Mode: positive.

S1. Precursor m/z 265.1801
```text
mz 265.180 abund 431 (precursor)
mz 247.170 abund 195 (C16H23O2+)
mz 229.159 abund 106 (C16H21O+)
mz 219.175 abund 62 (C15H23O+)
mz 211.148 abund 75 (C16H19+)
mz 201.164 abund 115 (C15H21+)
mz 163.112 abund 72 (C11H15O+)
mz 157.086 abund 53 (C8H13O3+)
mz 154.095 abund 45
mz 153.091 abund 580 (C9H13O2+)
mz 149.096 abund 148 (C10H13O+)
mz 145.101 abund 119 (C11H13+)
mz 140.079 abund 89
mz 139.076 abund 999 (C8H11O2+)
mz 137.096 abund 66 (C9H13O+)
mz 135.117 abund 90
mz 135.081 abund 110 (C9H11O+)
mz 133.101 abund 85
mz 131.086 abund 86 (C10H11+)
mz 123.117 abund 57 (C9H15+)
mz 123.081 abund 66 (C8H11O+)
mz 121.101 abund 133
mz 121.065 abund 74 (C8H9O+)
mz 119.086 abund 142 (C9H11+)
mz 109.101 abund 228 (C8H13+)
mz 107.086 abund 147 (C8H11+)
mz 105.070 abund 71 (C8H9+)
mz 95.086 abund 349 (C7H11+)
mz 93.070 abund 161 (C7H9+)
mz 91.054 abund 89 (C7H7+)
mz 83.086 abund 99 (C6H11+)
mz 81.070 abund 288 (C6H9+)
mz 79.055 abund 132 (C6H7+)
mz 69.070 abund 79 (C5H9+)
mz 67.055 abund 279 (C5H7+)
mz 55.055 abund 82 (C4H7+)
```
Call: The ion is C16H25O3+. May be an in-source fragment. Estimated probability 1.00. tR 232 s.

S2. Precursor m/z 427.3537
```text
mz 427.354 abund 151 (precursor)
mz 409.343 abund 252 (C24H45N2O3+)
mz 373.273 abund 106
mz 356.267 abund 145
mz 355.264 abund 275
mz 189.128 abund 488 (C13H17O+)
mz 187.112 abund 133 (C13H15O+)
mz 175.112 abund 600 (C12H15O+)
mz 161.097 abund 109 (C11H13O+)
mz 159.117 abund 81 (C12H15+)
mz 149.133 abund 101 (C11H17+)
mz 149.096 abund 210 (C10H13O+)
mz 148.004 abund 222
mz 147.117 abund 93 (C11H15+)
mz 145.101 abund 105 (C11H13+)
mz 135.117 abund 89
mz 135.081 abund 427 (C9H11O+)
mz 133.101 abund 133
mz 131.118 abund 999 (C6H15N2O+)
mz 131.086 abund 74 (C10H11+)
mz 123.117 abund 119 (C9H15+)
mz 121.101 abund 159
mz 119.086 abund 98 (C9H11+)
mz 114.092 abund 921 (C6H12NO+)
mz 109.101 abund 239 (C8H13+)
mz 107.086 abund 120 (C8H11+)
mz 105.070 abund 82 (C8H9+)
mz 95.086 abund 216 (C7H11+)
mz 93.070 abund 165 (C7H9+)
mz 86.097 abund 91 (C5H12N+)
mz 84.081 abund 80 (C5H10N+)
mz 83.086 abund 78 (C6H11+)
mz 81.070 abund 250 (C6H9+)
mz 72.081 abund 298 (C4H10N+)
mz 70.066 abund 212 (C4H8N+)
mz 67.055 abund 122 (C5H7+)
```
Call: Best ion formula, uncertain: C24H47N2O4+. Estimated probability 0.55. tR 251 s.
Chance of each structure for C24H46N2O4 [M+H]+: CC(=O)NCCCCNC(=O)CCCCCCCCCCCCCCCCC(=O)O (in silico): 0.20; something else: 0.80

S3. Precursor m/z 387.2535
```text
mz 387.254 abund 85 (precursor)
mz 370.351 abund 178
mz 370.246 abund 207
mz 369.348 abund 707
mz 369.243 abund 760 (C24H33O3+)
mz 353.325 abund 186
mz 352.321 abund 757
mz 352.236 abund 99
mz 351.232 abund 387 (C24H31O2+)
mz 333.222 abund 172 (C24H29O+)
mz 324.241 abund 295
mz 323.237 abund 999 (C23H31O+)
mz 311.201 abund 115 (C21H27O2+)
mz 305.227 abund 127 (C23H29+)
mz 227.143 abund 105 (C16H19O+)
mz 213.164 abund 90 (C16H21+)
mz 211.148 abund 103 (C16H19+)
mz 209.133 abund 142 (C16H17+)
mz 199.148 abund 161 (C15H19+)
mz 197.133 abund 113 (C15H17+)
mz 173.096 abund 94 (C12H13O+)
mz 163.112 abund 92 (C11H15O+)
mz 159.117 abund 96 (C12H15+)
mz 149.096 abund 89 (C10H13O+)
mz 147.117 abund 118 (C11H15+)
mz 145.101 abund 265 (C11H13+)
mz 133.101 abund 91
mz 123.081 abund 154 (C8H11O+)
mz 119.086 abund 95 (C9H11+)
mz 109.101 abund 116 (C8H13+)
mz 109.065 abund 682 (C7H9O+)
mz 107.086 abund 121 (C8H11+)
mz 97.065 abund 757 (C6H9O+)
mz 95.086 abund 240 (C7H11+)
mz 81.070 abund 177 (C6H9+)
mz 72.081 abund 613
```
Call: C24H35O4+; most likely C24H34O4 as [M+H]+. No structure assigned. Estimated probability 0.92. tR 255 s.
Chance of each structure for C24H34O4 [M+H]+: 3,12-Dioxochol-4-en-24-oic Acid, CC(CCC(=O)O)C1CCC2C3CCC4=CC(=O)CCC4(C)C3CC(=O)C12C: 0.39; something else: 0.61

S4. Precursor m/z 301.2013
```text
mz 283.191 abund 201 (C16H27O4+)
mz 266.184 abund 110
mz 265.180 abund 531 (C16H25O3+)
mz 247.170 abund 290 (C16H23O2+)
mz 238.188 abund 153
mz 237.185 abund 999 (C15H25O2+)
mz 229.159 abund 85 (C16H21O+)
mz 220.178 abund 82
mz 219.175 abund 527 (C15H23O+)
mz 202.167 abund 108
mz 201.164 abund 755 (C15H21+)
mz 181.122 abund 88 (C11H17O2+)
mz 163.112 abund 100 (C11H15O+)
mz 155.107 abund 78 (C9H15O2+)
mz 153.091 abund 500
mz 149.096 abund 104 (C10H13O+)
mz 145.101 abund 141 (C11H13+)
mz 139.076 abund 840
mz 137.096 abund 185 (C9H13O+)
mz 135.117 abund 307
mz 133.101 abund 125
mz 131.086 abund 105 (C10H11+)
mz 125.096 abund 95
mz 123.117 abund 200 (C9H15+)
mz 123.081 abund 90 (C8H11O+)
mz 121.101 abund 279
mz 119.086 abund 197 (C9H11+)
mz 109.101 abund 577 (C8H13+)
mz 107.086 abund 144 (C8H11+)
mz 97.101 abund 142 (C7H13+)
mz 95.086 abund 766 (C7H11+)
mz 93.070 abund 136 (C7H9+)
mz 83.086 abund 163 (C6H11+)
mz 81.070 abund 750 (C6H9+)
mz 69.070 abund 80 (C5H9+)
mz 67.055 abund 325 (C5H7+)
```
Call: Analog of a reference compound (O=C(O)CCCCCCCCCCC(=O)CCCCC(=O)O); mass difference -14.0157, -CH2. 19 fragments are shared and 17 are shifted. Ion C16H29O5+, neutral C16H28O5. Likely change: one CH2 fewer (demethylated form or lower homolog). Treat the relationship as a lead only. tR 233 s.

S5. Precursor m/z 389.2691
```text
mz 373.274 abund 277
mz 371.258 abund 57 (C24H35O3+)
mz 356.267 abund 63
mz 355.263 abund 520
mz 353.248 abund 76 (C24H33O2+)
mz 337.253 abund 228
mz 319.243 abund 92
mz 310.261 abund 128
mz 309.258 abund 999 (C23H33+)
mz 255.175 abund 55 (C18H23O+)
mz 245.154 abund 69 (C16H21O2+)
mz 227.180 abund 68 (C17H23+)
mz 215.179 abund 95 (C16H23+)
mz 213.164 abund 85 (C16H21+)
mz 201.164 abund 104 (C15H21+)
mz 199.148 abund 120 (C15H19+)
mz 185.133 abund 49 (C14H17+)
mz 163.148 abund 57 (C12H19+)
mz 161.133 abund 102 (C12H17+)
mz 159.117 abund 95 (C12H15+)
mz 149.133 abund 207 (C11H17+)
mz 149.096 abund 57
mz 149.024 abund 190
mz 147.117 abund 130 (C11H15+)
mz 145.101 abund 615 (C11H13+)
mz 135.117 abund 83
mz 133.101 abund 95
mz 121.101 abund 105
mz 119.086 abund 87 (C9H11+)
mz 109.101 abund 139 (C8H13+)
mz 107.086 abund 121 (C8H11+)
mz 105.070 abund 69 (C8H9+)
mz 95.086 abund 131 (C7H11+)
mz 93.070 abund 81 (C7H9+)
mz 81.070 abund 124 (C6H9+)
mz 67.055 abund 50 (C5H7+)
```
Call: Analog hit: 12-Ketolithocholic acid | CC(CCC(=O)O)C1CCC2C3CCC4CC(O)CCC4(C)C3CC(=O)C12C | [M+H]+ | delta -2.0157 | -H2. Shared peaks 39, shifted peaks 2. That gives C24H36O4 ([M+H]+). Probably two fewer hydrogens (one more ring or double bond); the site is not known. tR 242 s.

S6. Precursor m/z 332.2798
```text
mz 297.243 abund 322 (C18H33O3+)
mz 280.236 abund 215
mz 279.232 abund 999 (C18H31O2+)
mz 278.220 abund 116
mz 261.222 abund 326 (C18H29O+)
mz 247.170 abund 177
mz 243.211 abund 150 (C18H27+)
mz 219.175 abund 106 (C15H23O+)
mz 201.164 abund 174 (C15H21+)
mz 173.117 abund 137 (C9H17O3+)
mz 161.133 abund 173 (C12H17+)
mz 155.107 abund 148 (C9H15O2+)
mz 149.060 abund 611
mz 147.117 abund 166 (C11H15+)
mz 145.101 abund 133 (C11H13+)
mz 139.075 abund 104 (C8H11O2+)
mz 137.133 abund 123 (C10H17+)
mz 135.117 abund 245
mz 133.101 abund 141
mz 131.086 abund 107 (C10H11+)
mz 125.096 abund 100 (C8H13O+)
mz 123.117 abund 360 (C9H15+)
mz 121.101 abund 302
mz 119.086 abund 147 (C9H11+)
mz 109.101 abund 594 (C8H13+)
mz 107.086 abund 198 (C8H11+)
mz 105.070 abund 95 (C8H9+)
mz 99.081 abund 104 (C6H11O+)
mz 97.101 abund 209 (C7H13+)
mz 95.086 abund 811 (C7H11+)
mz 93.070 abund 174 (C7H9+)
mz 83.086 abund 190 (C6H11+)
mz 81.070 abund 937 (C6H9+)
mz 79.054 abund 103 (C6H7+)
mz 69.070 abund 171 (C5H9+)
mz 67.055 abund 446 (C5H7+)
```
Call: C18H38NO4+; most likely C18H34O4 as [M+NH4]+. No structure assigned. Estimated probability 0.95. tR 269 s.

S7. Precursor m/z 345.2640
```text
mz 295.227 abund 563 (C18H31O3+)
mz 293.212 abund 231 (C18H29O3+)
mz 279.232 abund 430 (C18H31O2+)
mz 278.220 abund 189
mz 277.216 abund 844 (C18H29O2+)
mz 275.202 abund 185 (C18H27O2+)
mz 259.206 abund 258 (C18H27O+)
mz 241.195 abund 171 (C18H25+)
mz 166.095 abund 228
mz 165.091 abund 999 (C10H13O2+)
mz 159.117 abund 232 (C12H15+)
mz 153.128 abund 329 (C10H17O+)
mz 149.133 abund 253 (C11H17+)
mz 147.117 abund 221 (C11H15+)
mz 139.112 abund 400 (C9H15O+)
mz 137.096 abund 205 (C9H13O+)
mz 137.060 abund 221 (C8H9O2+)
mz 135.117 abund 688
mz 133.101 abund 307
mz 125.096 abund 326 (C8H13O+)
mz 123.117 abund 283 (C9H15+)
mz 123.081 abund 383 (C8H11O+)
mz 121.101 abund 763
mz 119.086 abund 337 (C9H11+)
mz 111.081 abund 186 (C7H11O+)
mz 109.101 abund 702 (C8H13+)
mz 107.086 abund 420 (C8H11+)
mz 97.101 abund 298 (C7H13+)
mz 97.065 abund 277 (C6H9O+)
mz 95.086 abund 914 (C7H11+)
mz 93.070 abund 553 (C7H9+)
mz 83.086 abund 218 (C6H11+)
mz 81.070 abund 920 (C6H9+)
mz 79.054 abund 276 (C6H7+)
mz 69.070 abund 407 (C5H9+)
mz 67.055 abund 550 (C5H7+)
```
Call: C19H37O5+; most likely C19H36O5 as [M+H]+. No structure assigned. Estimated probability 0.95. tR 270 s.

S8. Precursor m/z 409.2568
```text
mz 409.257 abund 999 (precursor)
mz 374.278 abund 36
mz 373.274 abund 80
mz 356.267 abund 25
mz 355.263 abund 94
mz 337.253 abund 30
mz 327.268 abund 37
mz 311.258 abund 40 (C19H35O3+)
mz 309.258 abund 35
mz 279.232 abund 152 (C18H31O2+)
mz 236.074 abund 33
mz 191.107 abund 36 (C12H15O2+)
mz 175.112 abund 24 (C12H15O+)
mz 170.118 abund 23
mz 161.133 abund 28 (C12H17+)
mz 159.117 abund 27 (C12H15+)
mz 153.128 abund 23 (C10H17O+)
mz 149.133 abund 36 (C11H17+)
mz 149.096 abund 29 (C10H13O+)
mz 147.117 abund 29 (C11H15+)
mz 145.102 abund 27 (C11H13+)
mz 135.117 abund 30
mz 135.081 abund 30 (C9H11O+)
mz 133.102 abund 48
mz 121.101 abund 57
mz 119.086 abund 33 (C9H11+)
mz 114.092 abund 46
mz 109.101 abund 49 (C8H13+)
mz 107.086 abund 42 (C8H11+)
mz 105.070 abund 29 (C8H9+)
mz 95.086 abund 78 (C7H11+)
mz 93.070 abund 46 (C7H9+)
mz 81.070 abund 72 (C6H9+)
mz 72.081 abund 24
mz 69.070 abund 39 (C5H9+)
mz 67.055 abund 35 (C5H7+)
```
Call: C21H38NaO6+; most likely C21H38O6 as [M+Na]+. No structure assigned. This ion alone may not settle the call. Estimated probability 0.91. tR 263 s.

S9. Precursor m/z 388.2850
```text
mz 388.285 abund 226 (precursor)
mz 372.262 abund 163
mz 371.259 abund 582 (C24H35O3+)
mz 354.251 abund 67
mz 353.248 abund 277 (C24H33O2+)
mz 335.237 abund 160 (C24H31O+)
mz 326.256 abund 269
mz 325.253 abund 999 (C23H33O+)
mz 307.242 abund 153 (C23H31+)
mz 243.138 abund 53 (C16H19O2+)
mz 213.164 abund 78 (C16H21+)
mz 211.148 abund 78 (C16H19+)
mz 199.148 abund 96 (C15H19+)
mz 197.133 abund 67 (C15H17+)
mz 187.148 abund 44 (C14H19+)
mz 165.128 abund 64 (C11H17O+)
mz 161.133 abund 98 (C12H17+)
mz 159.117 abund 104 (C12H15+)
mz 157.101 abund 53 (C12H13+)
mz 148.120 abund 83
mz 147.117 abund 739 (C11H15+)
mz 147.081 abund 76 (C10H11O+)
mz 145.101 abund 266 (C11H13+)
mz 135.117 abund 68
mz 133.101 abund 95
mz 121.101 abund 76
mz 121.065 abund 77 (C8H9O+)
mz 119.086 abund 99 (C9H11+)
mz 111.081 abund 44 (C7H11O+)
mz 109.101 abund 57 (C8H13+)
mz 107.086 abund 103 (C8H11+)
mz 105.070 abund 72 (C8H9+)
mz 95.086 abund 105 (C7H11+)
mz 93.070 abund 59 (C7H9+)
mz 81.070 abund 97 (C6H9+)
mz 67.055 abund 45 (C5H7+)
```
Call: The ion is C24H38NO3+. Estimated probability 1.00. tR 247 s.

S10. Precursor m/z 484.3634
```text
mz 432.320 abund 88
mz 431.316 abund 322 (C27H43O4+)
mz 414.309 abund 287
mz 413.306 abund 999 (C27H41O3+)
mz 395.296 abund 90 (C27H39O2+)
mz 285.186 abund 79
mz 277.217 abund 136
mz 255.211 abund 75 (C19H27+)
mz 241.195 abund 86 (C18H25+)
mz 227.180 abund 88 (C17H23+)
mz 213.164 abund 125 (C16H21+)
mz 201.164 abund 45 (C15H21+)
mz 199.148 abund 58 (C15H19+)
mz 175.148 abund 60
mz 173.133 abund 50 (C13H17+)
mz 171.117 abund 57 (C13H15+)
mz 161.133 abund 83 (C12H17+)
mz 159.117 abund 176 (C12H15+)
mz 157.101 abund 55 (C12H13+)
mz 149.133 abund 60
mz 147.117 abund 94 (C11H15+)
mz 145.101 abund 138 (C11H13+)
mz 135.117 abund 80
mz 133.101 abund 80
mz 131.086 abund 62 (C10H11+)
mz 123.117 abund 45 (C9H15+)
mz 121.101 abund 95
mz 119.086 abund 89 (C9H11+)
mz 109.101 abund 83 (C8H13+)
mz 107.086 abund 140 (C8H11+)
mz 105.070 abund 71 (C8H9+)
mz 95.086 abund 142 (C7H11+)
mz 93.070 abund 91 (C7H9+)
mz 81.070 abund 144 (C6H9+)
mz 75.027 abund 74
mz 67.055 abund 54
```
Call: Level 3: related to the [M+NH4]+ ion of trihydroxycholestanoic acid, CC(CCCC(C)C1CCC2C3C(O)CC4CC(O)CCC4(C)C3CC(O)C12C)C(=O)O, with +O (+15.9949 Da). (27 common, 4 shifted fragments) Ion C27H50NO6+, neutral C27H46O6. Suggests an extra oxygen (hydroxylated or oxidized form). The scaffold is a hypothesis. tR 249 s.

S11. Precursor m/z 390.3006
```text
mz 390.301 abund 272 (precursor)
mz 374.278 abund 77
mz 373.274 abund 245 (C24H37O3+)
mz 356.267 abund 145
mz 355.263 abund 516 (C24H35O2+)
mz 338.256 abund 67
mz 337.253 abund 205 (C24H33O+)
mz 319.243 abund 90 (C24H31+)
mz 310.261 abund 253
mz 309.258 abund 999 (C23H33+)
mz 245.154 abund 56 (C16H21O2+)
mz 227.180 abund 61 (C17H23+)
mz 215.180 abund 89 (C16H23+)
mz 213.164 abund 82 (C16H21+)
mz 201.164 abund 111 (C15H21+)
mz 199.148 abund 97 (C15H19+)
mz 163.148 abund 56 (C12H19+)
mz 161.133 abund 103 (C12H17+)
mz 159.117 abund 89 (C12H15+)
mz 149.133 abund 233 (C11H17+)
mz 149.023 abund 389 (C8H5O3+)
mz 147.117 abund 110 (C11H15+)
mz 146.105 abund 56
mz 145.101 abund 510 (C11H13+)
mz 135.117 abund 58
mz 133.101 abund 90
mz 121.101 abund 92
mz 119.086 abund 92 (C9H11+)
mz 109.101 abund 127 (C8H13+)
mz 107.086 abund 122 (C8H11+)
mz 105.070 abund 75 (C8H9+)
mz 95.086 abund 115 (C7H11+)
mz 95.060 abund 67
mz 93.070 abund 77 (C7H9+)
mz 81.070 abund 149 (C6H9+)
mz 67.055 abund 59 (C5H7+)
```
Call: The ion is C24H40NO3+. Estimated probability 0.98. tR 243 s.

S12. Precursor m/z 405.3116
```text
mz 405.309 abund 300 (precursor)
mz 389.289 abund 248
mz 388.285 abund 999 (C24H38NO3+)
mz 372.262 abund 186
mz 371.258 abund 804
mz 357.173 abund 214
mz 353.248 abund 344
mz 335.237 abund 170
mz 326.256 abund 218
mz 325.253 abund 702 (C23H33O+)
mz 275.201 abund 332 (C18H27O2+)
mz 173.133 abund 237 (C13H17+)
mz 161.132 abund 231 (C12H17+)
mz 159.117 abund 306 (C12H15+)
mz 157.101 abund 177 (C12H13+)
mz 149.133 abund 236 (C11H17+)
mz 149.096 abund 179 (C10H13O+)
mz 147.117 abund 652 (C11H15+)
mz 145.101 abund 400 (C11H13+)
mz 135.117 abund 372
mz 133.101 abund 514
mz 131.086 abund 302 (C10H11+)
mz 130.050 abund 251 (C5H8NO3+)
mz 129.066 abund 221 (C5H9N2O2+)
mz 121.101 abund 500
mz 119.086 abund 371 (C9H11+)
mz 109.101 abund 370 (C8H13+)
mz 107.086 abund 434 (C8H11+)
mz 105.070 abund 294 (C8H9+)
mz 95.086 abund 573 (C7H11+)
mz 93.070 abund 490 (C7H9+)
mz 91.054 abund 229 (C7H7+)
mz 83.086 abund 186 (C6H11+)
mz 81.070 abund 536 (C6H9+)
mz 79.055 abund 243 (C6H7+)
mz 67.055 abund 264 (C5H7+)
```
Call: Best ion formula, uncertain: C24H41N2O3+. Estimated probability 0.78. tR 248 s.

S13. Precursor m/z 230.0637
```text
mz 230.064 abund 999 (precursor)
mz 203.036 abund 13
mz 202.069 abund 5 (C12H12NS+)
mz 202.032 abund 114 (C11H8NOS+)
mz 197.084 abund 13 (C13H11NO+•)
mz 170.060 abund 6 (C11H8NO+)
mz 169.052 abund 7
mz 158.060 abund 5 (C10H8NO+)
```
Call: C13H12NOS+; most likely C13H11NOS as [M+H]+. No structure assigned. Estimated probability 0.91. tR 271 s.
Chance of each structure for C13H11NOS [M+H]+: CCN1C(=O)c2cccc3c(S)ccc1c23 (in silico): 0.13; something else: 0.87

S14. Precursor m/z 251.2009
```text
mz 251.201 abund 683 (precursor)
mz 233.191 abund 233 (C16H25O+)
mz 224.107 abund 95
mz 215.180 abund 205 (C16H23+)
mz 177.128 abund 81 (C12H17O+)
mz 173.133 abund 110 (C13H17+)
mz 159.117 abund 160
mz 151.112 abund 108 (C10H15O+)
mz 149.133 abund 113 (C11H17+)
mz 147.117 abund 113 (C11H15+)
mz 145.101 abund 148
mz 139.112 abund 86 (C9H15O+)
mz 139.039 abund 110
mz 137.133 abund 79 (C10H17+)
mz 137.096 abund 112 (C9H13O+)
mz 135.117 abund 240
mz 133.101 abund 231
mz 131.086 abund 80 (C10H11+)
mz 125.096 abund 79 (C8H13O+)
mz 123.117 abund 321 (C9H15+)
mz 123.081 abund 92 (C8H11O+)
mz 121.101 abund 333
mz 119.086 abund 153 (C9H11+)
mz 111.081 abund 92 (C7H11O+)
mz 109.101 abund 718 (C8H13+)
mz 107.086 abund 180 (C8H11+)
mz 105.070 abund 101 (C8H9+)
mz 97.101 abund 113 (C7H13+)
mz 95.086 abund 939 (C7H11+)
mz 93.070 abund 235 (C7H9+)
mz 83.086 abund 130 (C6H11+)
mz 81.070 abund 999 (C6H9+)
mz 79.055 abund 162 (C6H7+)
mz 69.070 abund 205 (C5H9+)
mz 67.055 abund 539 (C5H7+)
mz 55.055 abund 120 (C4H7+)
```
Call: The ion is C16H27O2+. Estimated probability 1.00. tR 237 s.

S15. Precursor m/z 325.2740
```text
mz 307.263 abund 215 (C20H35O2+)
mz 289.253 abund 102 (C20H33O+)
mz 271.242 abund 115 (C20H31+)
mz 247.242 abund 144 (C18H31+)
mz 215.180 abund 114
mz 191.180 abund 98 (C14H23+)
mz 189.164 abund 106
mz 181.122 abund 213 (C11H17O2+)
mz 179.180 abund 117 (C13H23+)
mz 169.122 abund 97 (C10H17O2+)
mz 165.164 abund 107 (C12H21+)
mz 163.112 abund 156 (C11H15O+)
mz 161.133 abund 105 (C12H17+)
mz 151.148 abund 133 (C11H19+)
mz 149.133 abund 155 (C11H17+)
mz 137.133 abund 274 (C10H17+)
mz 135.117 abund 321
mz 133.101 abund 106
mz 123.117 abund 462 (C9H15+)
mz 121.101 abund 613
mz 119.086 abund 97 (C9H11+)
mz 111.117 abund 116 (C8H15+)
mz 111.081 abund 201 (C7H11O+)
mz 109.101 abund 839 (C8H13+)
mz 107.086 abund 212 (C8H11+)
mz 98.984 abund 273
mz 97.101 abund 239 (C7H13+)
mz 96.089 abund 99
mz 95.086 abund 999 (C7H11+)
mz 93.070 abund 165 (C7H9+)
mz 83.086 abund 715 (C6H11+)
mz 81.070 abund 738 (C6H9+)
mz 69.070 abund 539 (C5H9+)
mz 67.055 abund 147 (C5H7+)
mz 57.070 abund 210 (C4H9+)
mz 55.055 abund 160 (C4H7+)
```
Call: The ion is C20H37O3+. Estimated probability 1.00. tR 266 s.

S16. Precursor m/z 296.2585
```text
mz 279.232 abund 219 (C18H31O2+)
mz 278.248 abund 189 (C18H32NO+)
mz 278.220 abund 146
mz 277.217 abund 338
mz 173.132 abund 117
mz 161.133 abund 109 (C12H17+)
mz 159.117 abund 114 (C12H15+)
mz 151.112 abund 133 (C10H15O+)
mz 149.133 abund 182 (C11H17+)
mz 147.117 abund 185 (C11H15+)
mz 135.117 abund 291
mz 133.101 abund 173
mz 131.049 abund 570
mz 125.096 abund 131 (C8H13O+)
mz 123.117 abund 260 (C9H15+)
mz 121.101 abund 372
mz 119.086 abund 149 (C9H11+)
mz 111.081 abund 171 (C7H11O+)
mz 109.101 abund 508 (C8H13+)
mz 107.086 abund 262 (C8H11+)
mz 105.070 abund 164 (C8H9+)
mz 99.081 abund 147 (C6H11O+)
mz 97.101 abund 196 (C7H13+)
mz 97.065 abund 109 (C6H9O+)
mz 95.086 abund 999 (C7H11+)
mz 93.070 abund 336 (C7H9+)
mz 91.054 abund 132 (C7H7+)
mz 83.086 abund 299 (C6H11+)
mz 81.070 abund 989 (C6H9+)
mz 79.055 abund 227 (C6H7+)
mz 72.081 abund 119 (C4H10N+)
mz 71.086 abund 174 (C5H11+)
mz 69.070 abund 208 (C5H9+)
mz 67.055 abund 656 (C5H7+)
mz 57.070 abund 115 (C4H9+)
mz 55.055 abund 161 (C4H7+)
```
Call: The ion is C18H34NO2+. Estimated probability 1.00. tR 240 s.

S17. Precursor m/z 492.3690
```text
mz 456.348 abund 233 (C29H46NO3+)
mz 245.154 abund 97 (C16H21O2+)
mz 203.143 abund 167 (C14H19O+)
mz 201.128 abund 104 (C14H17O+)
mz 191.107 abund 167 (C12H15O2+)
mz 189.128 abund 357 (C13H17O+)
mz 184.074 abund 174 (C9H12O4+•)
mz 175.112 abund 127 (C12H15O+)
mz 165.091 abund 165 (C10H13O2+)
mz 159.117 abund 119 (C12H15+)
mz 151.076 abund 186 (C9H11O2+)
mz 150.100 abund 91
mz 149.133 abund 103 (C11H17+)
mz 149.096 abund 918 (C10H13O+)
mz 147.117 abund 142 (C11H15+)
mz 145.102 abund 120 (C11H13+)
mz 143.107 abund 125 (C8H15O2+)
mz 135.117 abund 162
mz 133.101 abund 110
mz 125.096 abund 108 (C8H13O+)
mz 123.117 abund 117 (C9H15+)
mz 121.101 abund 188
mz 119.086 abund 109 (C9H11+)
mz 118.086 abund 222 (C5H12NO2+)
mz 109.101 abund 243 (C8H13+)
mz 107.086 abund 184 (C8H11+)
mz 105.070 abund 97 (C8H9+)
mz 101.079 abund 105
mz 101.060 abund 138 (C5H9O2+)
mz 100.076 abund 999 (C5H10NO+)
mz 95.086 abund 260 (C7H11+)
mz 93.070 abund 149 (C7H9+)
mz 83.086 abund 95 (C6H11+)
mz 81.070 abund 194 (C6H9+)
mz 69.070 abund 101 (C5H9+)
mz 67.055 abund 95 (C5H7+)
```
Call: The ion is C29H50NO5+. Estimated probability 0.99. tR 265 s.

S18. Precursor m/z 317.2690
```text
mz 301.217 abund 138
mz 283.206 abund 189
mz 281.248 abund 348 (C18H33O2+)
mz 263.237 abund 469 (C18H31O+)
mz 245.227 abund 442 (C18H29+)
mz 189.164 abund 131
mz 179.143 abund 133
mz 175.148 abund 248
mz 175.112 abund 137
mz 165.128 abund 152 (C11H17O+)
mz 163.148 abund 236 (C12H19+)
mz 161.133 abund 240 (C12H17+)
mz 149.133 abund 314 (C11H17+)
mz 147.117 abund 307 (C11H15+)
mz 135.117 abund 411
mz 133.101 abund 328
mz 125.133 abund 134 (C9H17+)
mz 123.117 abund 282 (C9H15+)
mz 121.101 abund 424
mz 119.086 abund 240 (C9H11+)
mz 111.117 abund 478 (C8H15+)
mz 111.081 abund 135 (C7H11O+)
mz 109.101 abund 534 (C8H13+)
mz 107.086 abund 253 (C8H11+)
mz 105.070 abund 138 (C8H9+)
mz 97.101 abund 998 (C7H13+)
mz 97.065 abund 155 (C6H9O+)
mz 95.086 abund 752 (C7H11+)
mz 93.070 abund 240 (C7H9+)
mz 83.086 abund 913 (C6H11+)
mz 81.070 abund 654 (C6H9+)
mz 71.086 abund 135 (C5H11+)
mz 69.070 abund 999 (C5H9+)
mz 67.055 abund 276 (C5H7+)
mz 57.070 abund 328 (C4H9+)
mz 55.055 abund 369 (C4H7+)
```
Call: C18H37O4+; most likely C18H36O4 as [M+H]+. No structure assigned. Estimated probability 0.96. tR 255 s.

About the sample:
Source: Mus musculus
MS platform: Q Exactive
Run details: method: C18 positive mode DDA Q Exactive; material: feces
Title: Maternal Infant Mouse Antibiotics
Keywords: antibiotics, milk
Accession: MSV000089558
